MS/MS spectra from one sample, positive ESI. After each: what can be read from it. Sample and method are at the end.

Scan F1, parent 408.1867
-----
85.0291,4 <C4H5O2+>
103.0393,4
125.0598,5 <C7H9O2+>
127.0388,3
137.0597,100 <C8H9O2+>
199.0967,6 <C10H15O4+>
211.0964,42 <C11H15O4+ (C6H15NO6 lost)>
229.1068,18 <C11H17O5+ (C6H13NO5 lost)>
336.7088,3
373.1481,3
-----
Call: Ion C17H30NO10+, likely [M+NH4]+ of C17H26O10; structure open. Observed at 2.8 min.
Chance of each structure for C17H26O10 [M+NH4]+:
COc1cc(CO)ccc1OC(CO)COC1OC(CO)C(O)C(O)C1O (in silico) 9%
OCCc1ccc(OC(CO)CO)c(OC2OC(CO)C(O)C(O)C2O)c1 5%
other 86%

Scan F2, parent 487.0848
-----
148.9212,2
253.2462,3
263.9366,2
317.0261,7 <C13H10NaO8+ (C8H10O4 lost)>
335.0371,100 <C13H12NaO9+ (C8H8O3 lost)>
336.6898,4
336.7243,2
336.7997,3
426.1361,3
487.0847,78 <C21H20NaO12+ (precursor)>
-----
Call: The ion is C21H20NaO12+. Observed at 2.8 min.

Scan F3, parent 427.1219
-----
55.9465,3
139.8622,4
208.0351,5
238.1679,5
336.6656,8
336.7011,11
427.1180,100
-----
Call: Unassigned. Observed at 3.2 min.

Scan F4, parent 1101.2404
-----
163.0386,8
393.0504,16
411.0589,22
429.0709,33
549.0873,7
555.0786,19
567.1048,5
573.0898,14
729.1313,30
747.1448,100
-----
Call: No annotation. Observed at 3.3 min.

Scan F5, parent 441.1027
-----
123.0447,3 <C7H7O2+>
143.0344,6 <C6H7O4+>
192.0399,6 <C8H9NaO4+•>
193.0479,6 <C8H10NaO4+>
271.0440,5
273.0393,4 <C14H9O6+ (C3H13NaO6 lost)>
301.0341,4 <C15H9O7+ (C2H13NaO5 lost)>
355.1002,3 <C14H20NaO9+ (C3H2O3 lost)>
397.1103,37 <C16H22NaO10+ (CO2 lost)>
441.1020,100 <C17H22NaO12+ (precursor)>
-----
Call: Ion C17H22NaO12+, likely [M+Na]+ of C17H22O12; structure open. Likely class: Organooxygen compounds. Observed at 3.4 min.
Chance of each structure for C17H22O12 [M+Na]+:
COc1cc(O)cc(OC)c1OC1OC(COC(=O)CC(=O)O)C(O)C(O)C1O (in silico) 13%
COc1cc(OC2OC(COC(=O)CC(=O)O)C(O)C(O)C2O)cc(OC)c1O (in silico) 11%
other 76%

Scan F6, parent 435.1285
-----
85.0289,10 <C4H5O2+>
97.0290,3
123.0443,95 <C7H7O2+>
127.0390,6 <C6H7O3+>
163.0389,8 <C9H7O3+>
273.0756,100 <C15H13O5+ (C6H10O5 lost)>
435.1243,4 <C21H23O10+ (precursor)>
-----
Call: The ion is C21H23O10+. Observed at 3.8 min.

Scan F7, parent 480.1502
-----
124.0394,19 <C6H6NO2+>
125.0599,28 <C7H9O2+>
195.0649,20 <C10H11O4+>
213.0755,73 <C10H13O5+>
250.0704,14 <C12H12NO5+>
268.0813,100 <C12H14NO6+>
429.0713,13
450.1390,16 <C21H24NO10+ (CH2O lost)>
462.1411,12 <C22H24NO10+ (H2O lost)>
480.1508,29 <C22H26NO11+ (precursor)>
-----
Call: Ion formula probably C22H26NO11+. Observed at 3.8 min.

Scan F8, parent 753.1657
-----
127.0392,21 <C6H7O3+>
163.0391,10 <C9H7O3+>
247.0604,34 <C13H11O5+>
271.0598,11 <C15H11O5+>
289.0341,16 <C14H9O7+>
303.0495,61 <C15H11O7+>
315.0493,11 <C16H11O7+>
345.0602,12 <C17H13O8+>
439.0654,18 <C22H15O10+>
591.1132,100 <C30H23O13+ (C6H10O5 lost)>
-----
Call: The ion is C36H33O18+. Likely class: Flavonoids. Observed at 3.8 min.

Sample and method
Species: Ephedra viridis
Mass spectrometer: Orbitrap Fusion
Study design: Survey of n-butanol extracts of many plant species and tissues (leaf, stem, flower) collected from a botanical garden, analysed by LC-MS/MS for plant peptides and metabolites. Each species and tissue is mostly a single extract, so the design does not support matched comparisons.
Setting: botanical garden, adult live plants
Material: leaf
Study: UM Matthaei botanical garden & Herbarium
